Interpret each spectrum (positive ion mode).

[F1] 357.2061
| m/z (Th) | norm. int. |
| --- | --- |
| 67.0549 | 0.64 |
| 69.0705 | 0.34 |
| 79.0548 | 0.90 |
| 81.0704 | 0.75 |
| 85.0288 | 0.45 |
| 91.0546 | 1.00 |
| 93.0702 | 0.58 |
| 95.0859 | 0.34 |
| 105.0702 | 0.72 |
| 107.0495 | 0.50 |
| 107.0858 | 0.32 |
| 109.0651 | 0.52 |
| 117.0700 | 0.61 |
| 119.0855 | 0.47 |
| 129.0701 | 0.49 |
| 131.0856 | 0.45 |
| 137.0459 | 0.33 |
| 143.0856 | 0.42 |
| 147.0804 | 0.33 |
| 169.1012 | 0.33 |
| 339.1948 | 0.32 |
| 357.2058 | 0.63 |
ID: Precursor ion composition C22H29O4+; no structure assigned. Retention time: 2.5 min.
Peak assignments: 67.0549 C5H7+; 69.0705 C5H9+; 79.0548 C6H7+; 81.0704 C6H9+; 85.0288 C4H5O2+; 91.0546 C7H7+; 93.0702 C7H9+; 95.0859 C7H11+; 105.0702 C8H9+; 107.0495 C7H7O+; 107.0858 C8H11+; 109.0651 C7H9O+; 117.0700 C9H9+; 119.0855 C9H11+; 129.0701 C10H9+; 131.0856 C10H11+; 143.0856 C11H11+; 147.0804 C10H11O+; 169.1012 C13H13+; 357.2058 precursor

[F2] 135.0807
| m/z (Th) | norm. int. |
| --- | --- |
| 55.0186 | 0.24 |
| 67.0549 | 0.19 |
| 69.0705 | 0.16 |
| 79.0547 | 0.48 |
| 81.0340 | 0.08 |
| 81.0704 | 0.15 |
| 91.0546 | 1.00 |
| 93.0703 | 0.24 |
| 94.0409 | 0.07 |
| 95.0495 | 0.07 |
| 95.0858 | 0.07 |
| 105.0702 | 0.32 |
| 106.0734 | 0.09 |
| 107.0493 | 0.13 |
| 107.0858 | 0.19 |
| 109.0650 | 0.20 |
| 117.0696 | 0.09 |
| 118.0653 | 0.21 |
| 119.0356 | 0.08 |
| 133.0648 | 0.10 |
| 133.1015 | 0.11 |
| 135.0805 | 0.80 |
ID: Composition C9H11O+; not identified further. Estimated probability 0.99. Retention time: 2.5 min.
Peak assignments: 55.0186 C3H3O+; 67.0549 C5H7+; 69.0705 C5H9+; 79.0547 C6H7+; 81.0340 C5H5O+; 81.0704 C6H9+; 91.0546 C7H7+; 93.0703 C7H9+; 95.0495 C6H7O+; 105.0702 C8H9+; 107.0493 C7H7O+; 107.0858 C8H11+; 109.0650 C7H9O+; 117.0696 C9H9+; 135.0805 precursor

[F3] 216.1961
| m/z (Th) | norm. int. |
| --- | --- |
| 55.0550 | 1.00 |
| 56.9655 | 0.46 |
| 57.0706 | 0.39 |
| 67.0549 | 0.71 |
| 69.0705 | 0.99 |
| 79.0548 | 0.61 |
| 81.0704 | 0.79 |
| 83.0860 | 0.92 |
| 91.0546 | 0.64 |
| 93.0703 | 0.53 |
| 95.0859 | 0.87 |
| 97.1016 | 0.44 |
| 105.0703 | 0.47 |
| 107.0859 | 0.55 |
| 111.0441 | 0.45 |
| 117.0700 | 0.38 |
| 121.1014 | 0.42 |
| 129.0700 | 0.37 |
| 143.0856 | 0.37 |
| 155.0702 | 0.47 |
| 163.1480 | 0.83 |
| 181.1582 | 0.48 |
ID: Composition C12H26NO2+; not identified further. Estimated probability 1.00. Retention time: 2.5 min.
Peak assignments: 55.0550 C4H7+; 57.0706 C4H9+; 67.0549 C5H7+; 69.0705 C5H9+; 79.0548 C6H7+; 81.0704 C6H9+; 83.0860 C6H11+; 91.0546 C7H7+; 93.0703 C7H9+; 95.0859 C7H11+; 97.1016 C7H13+; 105.0703 C8H9+; 107.0859 C8H11+; 121.1014 C9H13+; 163.1480 C12H19+
Ranked candidates for C12H25NO2 [M+H]+: 12-hydroxydodecanamide, NC(=O)CCCCCCCCCCCO 0.14; 3-hydroxydodecanamide, CCCCCCCCCC(O)CC(N)=O 0.07; not listed 0.79

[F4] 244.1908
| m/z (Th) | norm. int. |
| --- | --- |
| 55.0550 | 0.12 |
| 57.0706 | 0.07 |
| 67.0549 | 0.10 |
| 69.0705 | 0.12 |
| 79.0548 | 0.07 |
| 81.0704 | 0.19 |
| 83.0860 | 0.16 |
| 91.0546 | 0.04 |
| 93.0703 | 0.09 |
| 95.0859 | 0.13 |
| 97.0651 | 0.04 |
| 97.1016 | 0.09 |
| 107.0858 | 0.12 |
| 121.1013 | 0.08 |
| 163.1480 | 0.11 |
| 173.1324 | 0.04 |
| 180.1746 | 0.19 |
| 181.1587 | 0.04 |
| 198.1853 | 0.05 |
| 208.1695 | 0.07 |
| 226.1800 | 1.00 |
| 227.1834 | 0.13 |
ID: Likely formula C13H25NO3 ([M+H]+, ion C13H26NO3+). Likely class: Fatty Acyls. Estimated probability 0.97. Retention time: 2.5 min.
Peak assignments: 55.0550 C4H7+; 57.0706 C4H9+; 67.0549 C5H7+; 69.0705 C5H9+; 79.0548 C6H7+; 81.0704 C6H9+; 83.0860 C6H11+; 91.0546 C7H7+; 93.0703 C7H9+; 95.0859 C7H11+; 97.0651 C6H9O+; 97.1016 C7H13+; 107.0858 C8H11+; 121.1013 C9H13+; 163.1480 C12H19+; 173.1324 C13H17+; 180.1746 C12H22N+; 181.1587 C12H21O+; 198.1853 C12H24NO+; 208.1695 C13H22NO+; 226.1800 C13H24NO2+
Ranked candidates for C13H25NO3 [M+H]+: 13-amino-13-oxotridecanoic acid, NC(=O)CCCCCCCCCCCC(=O)O (in silico) 0.21; not listed 0.79

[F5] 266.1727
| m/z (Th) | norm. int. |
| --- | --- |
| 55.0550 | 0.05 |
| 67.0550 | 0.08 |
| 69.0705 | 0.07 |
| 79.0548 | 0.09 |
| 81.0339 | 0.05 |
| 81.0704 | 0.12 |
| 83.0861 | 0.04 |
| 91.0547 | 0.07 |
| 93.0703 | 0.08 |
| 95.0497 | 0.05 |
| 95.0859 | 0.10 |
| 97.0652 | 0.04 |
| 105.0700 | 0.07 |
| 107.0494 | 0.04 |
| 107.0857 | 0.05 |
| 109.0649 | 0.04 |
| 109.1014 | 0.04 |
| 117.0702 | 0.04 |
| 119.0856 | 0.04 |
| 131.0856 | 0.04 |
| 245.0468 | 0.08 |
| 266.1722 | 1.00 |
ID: Composition C13H25NNaO3+; not identified further. This ion alone may not settle the call. Estimated probability 0.97. Retention time: 2.5 min.
Peak assignments: 55.0550 C4H7+; 67.0550 C5H7+; 69.0705 C5H9+; 79.0548 C6H7+; 81.0339 C5H5O+; 81.0704 C6H9+; 83.0861 C6H11+; 91.0547 C7H7+; 93.0703 C7H9+; 95.0497 C6H7O+; 95.0859 C7H11+; 97.0652 C6H9O+; 105.0700 C8H9+; 107.0494 C7H7O+; 107.0857 C8H11+; 109.0649 C7H9O+; 109.1014 C8H13+; 117.0702 C9H9+; 119.0856 C9H11+; 131.0856 C10H11+; 266.1722 precursor

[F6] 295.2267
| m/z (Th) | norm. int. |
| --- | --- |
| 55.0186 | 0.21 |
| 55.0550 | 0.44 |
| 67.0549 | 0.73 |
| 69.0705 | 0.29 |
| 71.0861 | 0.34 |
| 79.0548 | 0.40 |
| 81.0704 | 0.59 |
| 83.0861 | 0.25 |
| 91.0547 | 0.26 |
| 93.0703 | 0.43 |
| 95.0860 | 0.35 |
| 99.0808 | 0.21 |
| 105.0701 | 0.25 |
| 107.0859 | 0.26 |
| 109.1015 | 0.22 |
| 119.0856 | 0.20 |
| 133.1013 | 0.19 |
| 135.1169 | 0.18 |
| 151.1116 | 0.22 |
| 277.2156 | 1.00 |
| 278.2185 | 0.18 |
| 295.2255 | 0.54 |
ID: FA 18:3;O, C18H30O3, [M+H]+ (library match). Only the carbons, unsaturation and extra oxygens of the chain are known. Class: fatty acid. Retention time: 2.6 min.
Peak assignments: 55.0550 C4H7+; 67.0549 C5H7+; 69.0705 C5H9+; 71.0861 C5H11+; 79.0548 C6H7+; 81.0704 C6H9+; 83.0861 C6H11+; 91.0547 C7H7+; 93.0703 C7H9+; 95.0860 C7H11+; 99.0808 C6H11O+; 105.0701 C8H9+; 107.0859 C8H11+; 109.1015 C8H13+; 119.0856 C9H11+; 133.1013 C10H13+; 135.1169 C10H15+; 151.1116 C10H15O+; 295.2255 precursor

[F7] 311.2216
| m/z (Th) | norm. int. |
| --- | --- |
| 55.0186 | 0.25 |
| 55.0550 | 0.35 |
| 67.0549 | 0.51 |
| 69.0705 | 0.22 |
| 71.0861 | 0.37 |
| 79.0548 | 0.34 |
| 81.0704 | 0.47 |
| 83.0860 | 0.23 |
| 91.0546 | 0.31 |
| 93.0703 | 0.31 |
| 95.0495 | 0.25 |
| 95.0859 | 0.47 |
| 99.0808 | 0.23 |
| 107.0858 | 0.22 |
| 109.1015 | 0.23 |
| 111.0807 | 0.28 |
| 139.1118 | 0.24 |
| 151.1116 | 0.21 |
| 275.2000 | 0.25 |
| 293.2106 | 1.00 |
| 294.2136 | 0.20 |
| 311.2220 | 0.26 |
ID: Composition C18H31O4+; not identified further. Estimated probability 1.00. Retention time: 2.6 min.
Peak assignments: 55.0186 C3H3O+; 55.0550 C4H7+; 67.0549 C5H7+; 69.0705 C5H9+; 71.0861 C5H11+; 79.0548 C6H7+; 81.0704 C6H9+; 83.0860 C6H11+; 91.0546 C7H7+; 93.0703 C7H9+; 95.0495 C6H7O+; 95.0859 C7H11+; 99.0808 C6H11O+; 107.0858 C8H11+; 109.1015 C8H13+; 111.0807 C7H11O+; 139.1118 C9H15O+; 151.1116 C10H15O+; 293.2106 C18H29O3+; 311.2220 precursor

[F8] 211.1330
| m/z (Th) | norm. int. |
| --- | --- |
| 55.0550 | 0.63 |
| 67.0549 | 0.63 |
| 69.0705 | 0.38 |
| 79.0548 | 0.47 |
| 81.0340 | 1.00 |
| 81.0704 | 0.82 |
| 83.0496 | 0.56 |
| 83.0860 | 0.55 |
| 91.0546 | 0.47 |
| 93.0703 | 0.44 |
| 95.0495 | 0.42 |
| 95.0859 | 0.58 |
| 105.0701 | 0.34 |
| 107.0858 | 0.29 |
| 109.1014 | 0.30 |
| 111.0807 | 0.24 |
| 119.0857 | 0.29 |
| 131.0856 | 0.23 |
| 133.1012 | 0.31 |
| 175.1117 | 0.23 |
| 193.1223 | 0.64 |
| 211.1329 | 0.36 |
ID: Composition C12H19O3+; not identified further. Estimated probability 1.00. Retention time: 2.6 min.
Peak assignments: 55.0550 C4H7+; 67.0549 C5H7+; 69.0705 C5H9+; 79.0548 C6H7+; 81.0340 C5H5O+; 81.0704 C6H9+; 83.0496 C5H7O+; 83.0860 C6H11+; 91.0546 C7H7+; 93.0703 C7H9+; 95.0495 C6H7O+; 95.0859 C7H11+; 105.0701 C8H9+; 107.0858 C8H11+; 109.1014 C8H13+; 111.0807 C7H11O+; 119.0857 C9H11+; 131.0856 C10H11+; 133.1012 C10H13+; 175.1117 C12H15O+; 193.1223 C12H17O2+; 211.1329 precursor
Ranked candidates for C12H18O3 [M+H]+: 2-furan-octanoic acid, O=C(O)CCCCCCCc1ccco1 0.26; not listed 0.74

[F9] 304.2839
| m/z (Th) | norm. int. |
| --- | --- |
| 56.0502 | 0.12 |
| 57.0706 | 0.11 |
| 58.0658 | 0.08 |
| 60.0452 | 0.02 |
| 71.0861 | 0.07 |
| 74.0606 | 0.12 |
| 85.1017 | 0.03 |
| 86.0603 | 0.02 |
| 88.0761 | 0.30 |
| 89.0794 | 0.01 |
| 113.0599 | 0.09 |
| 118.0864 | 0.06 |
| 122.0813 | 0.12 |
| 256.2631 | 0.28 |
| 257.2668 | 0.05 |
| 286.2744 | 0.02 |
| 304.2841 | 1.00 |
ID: Composition C17H38NO3+; not identified further. Likely class: Organonitrogen compounds. Estimated probability 0.98. Retention time: 2.7 min.
Peak assignments: 56.0502 C3H6N+; 57.0706 C4H9+; 58.0658 C3H8N+; 60.0452 C2H6NO+; 71.0861 C5H11+; 74.0606 C3H8NO+; 85.1017 C6H13+; 86.0603 C4H8NO+; 88.0761 C4H10NO+; 113.0599 C6H9O2+; 118.0864 C5H12NO2+; 122.0813 C4H12NO3+; 256.2631 C16H34NO+; 286.2744 C17H36NO2+; 304.2841 precursor

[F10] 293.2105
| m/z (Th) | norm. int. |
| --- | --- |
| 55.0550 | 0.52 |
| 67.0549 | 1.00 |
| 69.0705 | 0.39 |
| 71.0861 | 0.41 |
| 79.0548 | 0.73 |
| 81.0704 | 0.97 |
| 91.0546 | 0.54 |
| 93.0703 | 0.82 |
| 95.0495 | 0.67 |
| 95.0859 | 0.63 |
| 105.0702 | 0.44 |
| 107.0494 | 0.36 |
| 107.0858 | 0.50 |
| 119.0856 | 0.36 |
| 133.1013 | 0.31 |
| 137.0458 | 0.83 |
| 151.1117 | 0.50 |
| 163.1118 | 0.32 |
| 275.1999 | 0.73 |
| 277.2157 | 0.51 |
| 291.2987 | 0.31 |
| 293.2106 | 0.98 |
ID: Composition C18H29O3+; not identified further. Likely class: Fatty Acyls. Estimated probability 1.00. Retention time: 2.7 min.
Peak assignments: 55.0550 C4H7+; 67.0549 C5H7+; 69.0705 C5H9+; 71.0861 C5H11+; 79.0548 C6H7+; 81.0704 C6H9+; 91.0546 C7H7+; 93.0703 C7H9+; 95.0495 C6H7O+; 95.0859 C7H11+; 105.0702 C8H9+; 107.0494 C7H7O+; 107.0858 C8H11+; 119.0856 C9H11+; 133.1013 C10H13+; 151.1117 C10H15O+; 163.1118 C11H15O+; 293.2106 precursor

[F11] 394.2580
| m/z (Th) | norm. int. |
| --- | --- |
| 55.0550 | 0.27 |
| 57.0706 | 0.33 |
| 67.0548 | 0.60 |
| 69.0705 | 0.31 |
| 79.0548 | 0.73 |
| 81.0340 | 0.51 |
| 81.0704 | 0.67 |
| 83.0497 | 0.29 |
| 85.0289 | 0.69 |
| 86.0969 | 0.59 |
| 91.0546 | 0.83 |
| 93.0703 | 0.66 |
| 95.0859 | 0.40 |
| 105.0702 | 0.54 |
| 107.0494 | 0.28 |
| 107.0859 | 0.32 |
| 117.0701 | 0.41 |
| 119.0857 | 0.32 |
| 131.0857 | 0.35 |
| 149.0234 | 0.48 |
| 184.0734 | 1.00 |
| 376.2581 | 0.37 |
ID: Level 3: CAR 15:4;O | C22H35NO5 | [M+H]+. Retention time: 2.8 min.
Peak assignments: 55.0550 C4H7+; 57.0706 C4H9+; 67.0548 C5H7+; 69.0705 C5H9+; 79.0548 C6H7+; 81.0340 C5H5O+; 81.0704 C6H9+; 83.0497 C5H7O+; 85.0289 C4H5O2+; 86.0969 C5H12N+; 91.0546 C7H7+; 93.0703 C7H9+; 95.0859 C7H11+; 105.0702 C8H9+; 107.0494 C7H7O+; 107.0859 C8H11+; 117.0701 C9H9+; 119.0857 C9H11+; 131.0857 C10H11+; 149.0234 C8H5O3+; 184.0734 C9H12O4+•

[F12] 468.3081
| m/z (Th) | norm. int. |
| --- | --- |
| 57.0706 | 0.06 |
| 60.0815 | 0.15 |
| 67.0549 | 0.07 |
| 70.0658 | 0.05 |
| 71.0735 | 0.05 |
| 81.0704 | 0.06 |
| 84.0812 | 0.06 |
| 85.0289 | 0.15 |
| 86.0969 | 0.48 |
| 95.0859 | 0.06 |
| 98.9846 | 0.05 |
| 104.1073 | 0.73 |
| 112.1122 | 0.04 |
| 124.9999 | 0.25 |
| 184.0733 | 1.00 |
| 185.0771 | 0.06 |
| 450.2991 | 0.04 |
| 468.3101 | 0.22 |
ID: LPC 14:0, C22H46NO7P, [M+H]+; lysophosphatidylcholine by its class-specific fragments. Retention time: 2.8 min.
Peak assignments: 57.0706 C4H9+; 60.0815 C3H10N+; 67.0549 C5H7+; 70.0658 C4H8N+; 81.0704 C6H9+; 84.0812 C5H10N+; 85.0289 C4H5O2+; 86.0969 C5H12N+; 95.0859 C7H11+; 98.9846 H4O4P+; 104.1073 C5H14NO+; 112.1122 C7H14N+; 124.9999 C2H6O4P+; 184.0733 C5H15NO4P+; 450.2991 C22H45NO6P+; 468.3101 precursor

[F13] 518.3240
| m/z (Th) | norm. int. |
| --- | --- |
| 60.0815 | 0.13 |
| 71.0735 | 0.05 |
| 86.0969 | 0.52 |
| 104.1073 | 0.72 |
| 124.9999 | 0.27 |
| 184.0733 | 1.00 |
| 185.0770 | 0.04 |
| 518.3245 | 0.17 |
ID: lysophosphatidylcholine; LPC 18:3; C26H48NO7P; [M+H]+. Retention time: 2.8 min.
Peak assignments: 60.0815 C3H10N+; 86.0969 C5H12N+; 104.1073 C5H14NO+; 124.9999 C2H6O4P+; 184.0733 C5H15NO4P+; 518.3245 precursor

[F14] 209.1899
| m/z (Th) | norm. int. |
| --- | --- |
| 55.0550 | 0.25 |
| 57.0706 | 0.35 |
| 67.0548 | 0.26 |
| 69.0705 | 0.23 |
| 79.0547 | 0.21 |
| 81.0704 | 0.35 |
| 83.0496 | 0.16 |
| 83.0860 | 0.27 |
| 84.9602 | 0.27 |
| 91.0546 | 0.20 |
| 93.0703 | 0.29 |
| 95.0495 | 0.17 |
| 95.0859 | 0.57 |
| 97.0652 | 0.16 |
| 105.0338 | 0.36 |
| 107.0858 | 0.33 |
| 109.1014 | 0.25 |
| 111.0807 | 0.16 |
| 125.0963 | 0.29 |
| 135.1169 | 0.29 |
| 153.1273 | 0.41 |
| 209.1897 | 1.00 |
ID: Composition C14H25O+; not identified further. Estimated probability 1.00. Retention time: 2.8 min.
Peak assignments: 55.0550 C4H7+; 57.0706 C4H9+; 67.0548 C5H7+; 69.0705 C5H9+; 79.0547 C6H7+; 81.0704 C6H9+; 83.0496 C5H7O+; 83.0860 C6H11+; 91.0546 C7H7+; 93.0703 C7H9+; 95.0495 C6H7O+; 95.0859 C7H11+; 97.0652 C6H9O+; 107.0858 C8H11+; 109.1014 C8H13+; 111.0807 C7H11O+; 125.0963 C8H13O+; 135.1169 C10H15+; 153.1273 C10H17O+; 209.1897 precursor

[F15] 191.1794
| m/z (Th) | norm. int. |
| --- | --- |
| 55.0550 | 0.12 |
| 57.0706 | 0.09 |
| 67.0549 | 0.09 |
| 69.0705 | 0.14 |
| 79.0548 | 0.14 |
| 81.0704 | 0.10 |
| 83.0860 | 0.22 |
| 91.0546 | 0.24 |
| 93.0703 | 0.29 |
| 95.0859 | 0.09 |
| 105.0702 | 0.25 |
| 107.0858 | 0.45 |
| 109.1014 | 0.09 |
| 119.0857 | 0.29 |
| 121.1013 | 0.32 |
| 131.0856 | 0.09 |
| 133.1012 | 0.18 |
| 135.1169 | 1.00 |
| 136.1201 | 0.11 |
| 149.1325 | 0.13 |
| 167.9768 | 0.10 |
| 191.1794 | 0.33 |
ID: Composition C14H23+; not identified further. Estimated probability 1.00. Retention time: 2.8 min.
Peak assignments: 55.0550 C4H7+; 57.0706 C4H9+; 67.0549 C5H7+; 69.0705 C5H9+; 79.0548 C6H7+; 81.0704 C6H9+; 83.0860 C6H11+; 91.0546 C7H7+; 93.0703 C7H9+; 95.0859 C7H11+; 105.0702 C8H9+; 107.0858 C8H11+; 109.1014 C8H13+; 119.0857 C9H11+; 121.1013 C9H13+; 133.1012 C10H13+; 135.1169 C10H15+; 149.1325 C11H17+; 191.1794 precursor

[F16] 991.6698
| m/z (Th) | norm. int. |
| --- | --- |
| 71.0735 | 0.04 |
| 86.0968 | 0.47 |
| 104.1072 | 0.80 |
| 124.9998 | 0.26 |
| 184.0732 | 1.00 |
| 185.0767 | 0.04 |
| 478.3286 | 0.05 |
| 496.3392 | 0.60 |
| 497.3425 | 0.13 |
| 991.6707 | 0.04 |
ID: Composition C48H101N2O14P2+; not identified further. Likely class: Glycerophospholipids. Estimated probability 0.98. Retention time: 2.8 min.
Peak assignments: 86.0968 C5H12N+; 104.1072 C5H14NO+; 124.9998 C2H6O4P+; 184.0732 C5H15NO4P+; 478.3286 C24H49NO6P+; 991.6707 precursor

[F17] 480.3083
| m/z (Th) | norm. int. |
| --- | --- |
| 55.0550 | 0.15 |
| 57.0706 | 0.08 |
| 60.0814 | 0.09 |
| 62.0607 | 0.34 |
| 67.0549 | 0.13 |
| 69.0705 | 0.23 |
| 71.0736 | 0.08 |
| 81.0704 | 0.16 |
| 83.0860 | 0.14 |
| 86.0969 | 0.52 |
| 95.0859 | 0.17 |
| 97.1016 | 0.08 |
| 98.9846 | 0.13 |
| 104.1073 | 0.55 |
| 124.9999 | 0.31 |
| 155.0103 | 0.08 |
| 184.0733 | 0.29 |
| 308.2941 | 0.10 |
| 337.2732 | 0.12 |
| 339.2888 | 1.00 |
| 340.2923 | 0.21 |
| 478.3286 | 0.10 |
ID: Composition C23H47NO7P+; not identified further. Likely class: Glycerophospholipids. Estimated probability 1.00. Retention time: 2.9 min.
Peak assignments: 55.0550 C4H7+; 57.0706 C4H9+; 60.0814 C3H10N+; 62.0607 C2H8NO+; 67.0549 C5H7+; 69.0705 C5H9+; 81.0704 C6H9+; 83.0860 C6H11+; 86.0969 C5H12N+; 95.0859 C7H11+; 97.1016 C7H13+; 98.9846 H4O4P+; 104.1073 C5H14NO+; 124.9999 C2H6O4P+; 155.0103 C3H8O5P+; 184.0733 C5H15NO4P+; 337.2732 C21H37O3+; 339.2888 C21H39O3+

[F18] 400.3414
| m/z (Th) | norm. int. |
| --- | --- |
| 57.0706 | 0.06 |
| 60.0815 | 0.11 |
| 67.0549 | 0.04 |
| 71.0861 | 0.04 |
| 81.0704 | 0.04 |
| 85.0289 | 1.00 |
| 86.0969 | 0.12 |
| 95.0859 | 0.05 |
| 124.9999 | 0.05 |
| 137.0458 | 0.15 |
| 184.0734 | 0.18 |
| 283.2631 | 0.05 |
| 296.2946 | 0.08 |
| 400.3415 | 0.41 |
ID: Lipid: CAR 16:0 (C23H45NO4, [M+H]+). Retention time: 2.9 min.
Peak assignments: 57.0706 C4H9+; 60.0815 C3H10N+; 67.0549 C5H7+; 71.0861 C5H11+; 81.0704 C6H9+; 85.0289 C4H5O2+; 86.0969 C5H12N+; 95.0859 C7H11+; 283.2631 C18H35O2+; 296.2946 C19H38NO+; 400.3415 precursor

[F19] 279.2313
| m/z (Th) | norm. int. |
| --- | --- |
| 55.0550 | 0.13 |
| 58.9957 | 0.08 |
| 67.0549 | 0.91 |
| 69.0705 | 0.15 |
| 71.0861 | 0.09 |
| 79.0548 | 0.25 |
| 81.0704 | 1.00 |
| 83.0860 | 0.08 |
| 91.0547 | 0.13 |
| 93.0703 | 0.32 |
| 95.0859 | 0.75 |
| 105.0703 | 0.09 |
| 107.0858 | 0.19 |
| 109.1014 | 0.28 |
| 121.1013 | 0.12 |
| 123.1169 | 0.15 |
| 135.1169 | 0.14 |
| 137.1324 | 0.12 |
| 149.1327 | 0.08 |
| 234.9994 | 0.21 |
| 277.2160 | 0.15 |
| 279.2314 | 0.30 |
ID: Composition C18H31O2+; not identified further. Estimated probability 1.00. Retention time: 2.9 min.
Peak assignments: 55.0550 C4H7+; 67.0549 C5H7+; 69.0705 C5H9+; 71.0861 C5H11+; 79.0548 C6H7+; 81.0704 C6H9+; 83.0860 C6H11+; 91.0547 C7H7+; 93.0703 C7H9+; 95.0859 C7H11+; 105.0703 C8H9+; 107.0858 C8H11+; 109.1014 C8H13+; 121.1013 C9H13+; 123.1169 C9H15+; 135.1169 C10H15+; 137.1324 C10H17+; 149.1327 C11H17+; 279.2314 precursor

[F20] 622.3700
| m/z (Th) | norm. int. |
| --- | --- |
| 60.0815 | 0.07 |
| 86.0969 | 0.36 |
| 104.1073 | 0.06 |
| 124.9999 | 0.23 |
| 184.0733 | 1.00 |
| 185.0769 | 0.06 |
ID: Composition C30H57NO10P+; not identified further. Estimated probability 0.97. Retention time: 2.9 min.
Peak assignments: 60.0815 C3H10N+; 86.0969 C5H12N+; 104.1073 C5H14NO+; 124.9999 C2H6O4P+; 184.0733 C5H15NO4P+

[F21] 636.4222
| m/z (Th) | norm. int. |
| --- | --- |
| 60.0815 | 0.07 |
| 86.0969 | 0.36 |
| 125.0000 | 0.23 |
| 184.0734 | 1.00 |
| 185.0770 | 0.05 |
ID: Composition C32H63NO9P+; not identified further. Likely class: Glycerophospholipids. Estimated probability 0.99. Retention time: 3.0 min.
Peak assignments: 60.0815 C3H10N+; 86.0969 C5H12N+; 125.0000 C2H6O4P+; 184.0734 C5H15NO4P+

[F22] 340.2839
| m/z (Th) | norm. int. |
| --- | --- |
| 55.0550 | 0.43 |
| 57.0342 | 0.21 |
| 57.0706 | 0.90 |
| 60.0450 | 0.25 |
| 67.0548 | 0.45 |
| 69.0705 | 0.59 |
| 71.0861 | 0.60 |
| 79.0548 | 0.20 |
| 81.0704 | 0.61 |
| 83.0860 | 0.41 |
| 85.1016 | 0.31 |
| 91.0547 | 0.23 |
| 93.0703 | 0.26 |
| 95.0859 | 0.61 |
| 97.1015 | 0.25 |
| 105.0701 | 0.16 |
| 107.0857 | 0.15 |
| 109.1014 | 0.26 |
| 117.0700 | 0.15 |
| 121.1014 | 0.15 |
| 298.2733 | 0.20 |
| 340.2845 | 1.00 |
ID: Composition C20H38NO3+; not identified further. Estimated probability 0.99. Retention time: 3.1 min.
Peak assignments: 55.0550 C4H7+; 57.0342 C3H5O+; 57.0706 C4H9+; 60.0450 C2H6NO+; 67.0548 C5H7+; 69.0705 C5H9+; 71.0861 C5H11+; 79.0548 C6H7+; 81.0704 C6H9+; 83.0860 C6H11+; 85.1016 C6H13+; 91.0547 C7H7+; 93.0703 C7H9+; 95.0859 C7H11+; 97.1015 C7H13+; 105.0701 C8H9+; 107.0857 C8H11+; 109.1014 C8H13+; 117.0700 C9H9+; 121.1014 C9H13+; 340.2845 precursor

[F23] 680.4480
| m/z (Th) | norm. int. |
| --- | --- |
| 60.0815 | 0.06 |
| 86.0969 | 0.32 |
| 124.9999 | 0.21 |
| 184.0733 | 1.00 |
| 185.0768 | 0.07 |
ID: Composition C34H67NO10P+; not identified further. Likely class: Glycerophospholipids. Estimated probability 0.99. Retention time: 3.1 min.
Peak assignments: 60.0815 C3H10N+; 86.0969 C5H12N+; 124.9999 C2H6O4P+; 184.0733 C5H15NO4P+

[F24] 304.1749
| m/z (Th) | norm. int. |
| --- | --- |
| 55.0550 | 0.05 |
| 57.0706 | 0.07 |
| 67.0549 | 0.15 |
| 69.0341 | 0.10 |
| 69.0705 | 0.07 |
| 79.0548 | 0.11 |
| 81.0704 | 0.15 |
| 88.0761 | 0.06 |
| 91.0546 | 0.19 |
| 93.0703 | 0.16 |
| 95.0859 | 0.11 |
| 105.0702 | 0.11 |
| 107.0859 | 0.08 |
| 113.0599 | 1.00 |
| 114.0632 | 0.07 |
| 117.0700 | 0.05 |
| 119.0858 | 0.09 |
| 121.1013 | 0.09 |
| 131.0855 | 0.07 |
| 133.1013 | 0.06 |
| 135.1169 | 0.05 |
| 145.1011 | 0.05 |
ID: Likely formula C14H22O6 ([M+NH4]+, ion C14H26NO6+). Likely class: Carboxylic acids and derivatives. Estimated probability 0.97. Retention time: 3.1 min.
Peak assignments: 55.0550 C4H7+; 57.0706 C4H9+; 67.0549 C5H7+; 69.0341 C4H5O+; 69.0705 C5H9+; 79.0548 C6H7+; 81.0704 C6H9+; 91.0546 C7H7+; 93.0703 C7H9+; 95.0859 C7H11+; 105.0702 C8H9+; 107.0859 C8H11+; 113.0599 C6H9O2+; 117.0700 C9H9+; 119.0858 C9H11+; 121.1013 C9H13+; 131.0855 C10H11+; 133.1013 C10H13+; 135.1169 C10H15+; 145.1011 C11H13+
Ranked candidates for C14H22O6 [M+NH4]+: C=C(C)C(=O)OCCOCCOCCOC(=O)C(=C)C 0.58; not listed 0.42

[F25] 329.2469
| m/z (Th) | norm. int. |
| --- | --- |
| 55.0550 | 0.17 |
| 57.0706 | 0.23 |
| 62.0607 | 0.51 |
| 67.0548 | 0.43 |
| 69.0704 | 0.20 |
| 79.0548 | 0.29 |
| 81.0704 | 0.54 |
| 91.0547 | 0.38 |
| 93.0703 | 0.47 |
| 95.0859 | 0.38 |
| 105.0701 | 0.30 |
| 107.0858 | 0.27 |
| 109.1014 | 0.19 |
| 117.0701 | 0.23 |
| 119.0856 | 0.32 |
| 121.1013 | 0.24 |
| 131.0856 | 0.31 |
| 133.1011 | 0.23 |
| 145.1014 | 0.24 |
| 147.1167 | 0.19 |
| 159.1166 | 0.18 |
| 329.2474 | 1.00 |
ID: Composition C22H33O2+; not identified further. Estimated probability 1.00. Retention time: 3.3 min.
Peak assignments: 55.0550 C4H7+; 57.0706 C4H9+; 67.0548 C5H7+; 69.0704 C5H9+; 79.0548 C6H7+; 81.0704 C6H9+; 91.0547 C7H7+; 93.0703 C7H9+; 95.0859 C7H11+; 105.0701 C8H9+; 107.0858 C8H11+; 109.1014 C8H13+; 117.0701 C9H9+; 119.0856 C9H11+; 121.1013 C9H13+; 131.0856 C10H11+; 133.1011 C10H13+; 145.1014 C11H13+; 147.1167 C11H15+; 159.1166 C12H15+; 329.2474 precursor

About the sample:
Sample origin: Mus musculus
Instrument: Q Exactive
This injection: method: C8 column, positive mode, Q Exactive; extract: methanol-water (1:1); material: heart slices; latitude and longitude as deposited: 35.19 N, 97.44 W
Title: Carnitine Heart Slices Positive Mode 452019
